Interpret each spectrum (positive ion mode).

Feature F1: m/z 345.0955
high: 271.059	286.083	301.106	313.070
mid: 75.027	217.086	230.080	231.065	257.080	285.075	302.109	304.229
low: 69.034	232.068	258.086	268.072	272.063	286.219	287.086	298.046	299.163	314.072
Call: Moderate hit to Trypacidin, COC(=O)C1=CC(=O)C=C(OC)C12Oc1cc(C)cc(OC)c1C2=O; C18H16O7 as [M+H]+. The formula is firmer than the structure. Class: Organoheterocyclic compounds > Benzofurans. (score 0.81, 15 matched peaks). Retention time: 8.7 min.

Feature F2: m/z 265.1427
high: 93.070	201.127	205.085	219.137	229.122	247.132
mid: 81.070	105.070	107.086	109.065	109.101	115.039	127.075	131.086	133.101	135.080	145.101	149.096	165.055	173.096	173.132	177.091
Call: C15H20O4, [M+H]+: 3-methylidene-4-[(E)-3-methyl-4-(4-methyl-5-oxooxolan-2-yl)but-2-enyl]oxolan-2-one or an isomer (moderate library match). C=C1C(=O)OCC1CC=C(C)CC1CC(C)C(=O)O1. Class: Lipids and lipid-like molecules > Prenol lipids. Retention time: 8.7 min.

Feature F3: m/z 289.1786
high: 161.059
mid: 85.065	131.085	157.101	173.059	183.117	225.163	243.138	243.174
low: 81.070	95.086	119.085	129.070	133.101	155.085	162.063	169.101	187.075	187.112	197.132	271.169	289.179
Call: Composition C18H25O3+; not identified further. Confidence 1.00. Retention time: 8.7 min.

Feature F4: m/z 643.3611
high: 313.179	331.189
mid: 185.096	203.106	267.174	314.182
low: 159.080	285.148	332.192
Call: Composition C40H51O7+; not identified further. This ion alone may not settle the call. Confidence 0.95. Retention time: 8.6 min.

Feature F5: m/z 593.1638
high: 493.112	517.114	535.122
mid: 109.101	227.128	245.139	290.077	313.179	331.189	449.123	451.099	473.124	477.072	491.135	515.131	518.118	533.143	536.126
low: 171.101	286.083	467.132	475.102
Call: C31H29O12+; most likely C31H28O12 as [M+H]+. No structure assigned. Class: Naphthopyrans. Confidence 0.97. Retention time: 8.7 min.
Possible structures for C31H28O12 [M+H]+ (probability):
0.43 aurasperone C, COc1cc(OC)c2c(O)c3c(c(-c4c(O)cc5cc6c(c(O)c5c4OC)C(=O)CC(C)(O)O6)c2c1)OC(C)(O)CC3=O
0.57 none of these

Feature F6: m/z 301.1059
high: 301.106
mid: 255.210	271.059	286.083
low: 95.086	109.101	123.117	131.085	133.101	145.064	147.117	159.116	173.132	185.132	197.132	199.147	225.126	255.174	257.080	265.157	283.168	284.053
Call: C17H17O5+; most likely C17H16O5 as [M+H]+. No structure assigned. Confidence 0.97. Retention time: 8.8 min.

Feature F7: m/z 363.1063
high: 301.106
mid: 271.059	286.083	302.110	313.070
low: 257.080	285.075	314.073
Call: C18H19O8+; most likely C18H18O8 as [M+H]+. No structure assigned. Class: Benzene and substituted derivatives. Confidence 1.00. Retention time: 8.7 min.
Possible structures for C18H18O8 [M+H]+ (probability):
0.06 COC(=O)c1cc(OC)cc(OC)c1Oc1cc(C)cc(O)c1C(=O)O (in silico)
0.05 8'-O-methylasterric acid, COC(=O)c1cc(O)cc(OC)c1Oc1cc(C)cc(OC)c1C(=O)O
0.89 none of these

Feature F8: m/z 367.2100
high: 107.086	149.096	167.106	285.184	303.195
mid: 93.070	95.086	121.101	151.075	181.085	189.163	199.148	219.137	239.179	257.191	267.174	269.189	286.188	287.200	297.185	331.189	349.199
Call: Composition C20H31O6+; not identified further. Confidence 1.00. Retention time: 8.7 min.

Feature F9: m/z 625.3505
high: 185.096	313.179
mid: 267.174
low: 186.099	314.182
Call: Composition C40H49O6+; not identified further. Confidence 0.97. Retention time: 8.6 min.

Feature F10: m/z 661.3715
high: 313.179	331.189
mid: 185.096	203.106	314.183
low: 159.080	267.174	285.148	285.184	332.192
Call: Composition C40H53O8+; not identified further. Confidence 0.97. Retention time: 8.6 min.

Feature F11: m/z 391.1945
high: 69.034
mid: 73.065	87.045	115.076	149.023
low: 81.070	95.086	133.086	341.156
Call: C18H31O9+; most likely C18H30O9 as [M+H]+. No structure assigned. Class: Carboxylic acids and derivatives. This ion alone may not settle the call. Confidence 0.92. Retention time: 8.6 min.

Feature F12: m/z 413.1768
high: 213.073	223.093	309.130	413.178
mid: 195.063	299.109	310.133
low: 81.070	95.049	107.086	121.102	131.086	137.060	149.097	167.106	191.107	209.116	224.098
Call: C18H30NaO9+; most likely C18H30O9 as [M+Na]+. No structure assigned. Class: Carboxylic acids and derivatives. Confidence 0.96. Retention time: 8.7 min.
Possible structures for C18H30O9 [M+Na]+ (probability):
0.16 CCOC(=O)CC(C)OC(=O)CC(C)OC(=O)CC(C)OC(=O)CC(C)O (in silico)
0.84 none of these

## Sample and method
Listed for the study as a whole: Bacteria, Fungi
Mass spectrometer: Q Exactive Plus
Material: building material coupon swab
Setting: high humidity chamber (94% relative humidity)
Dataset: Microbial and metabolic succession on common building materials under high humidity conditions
Tags: metabolomics, built environment
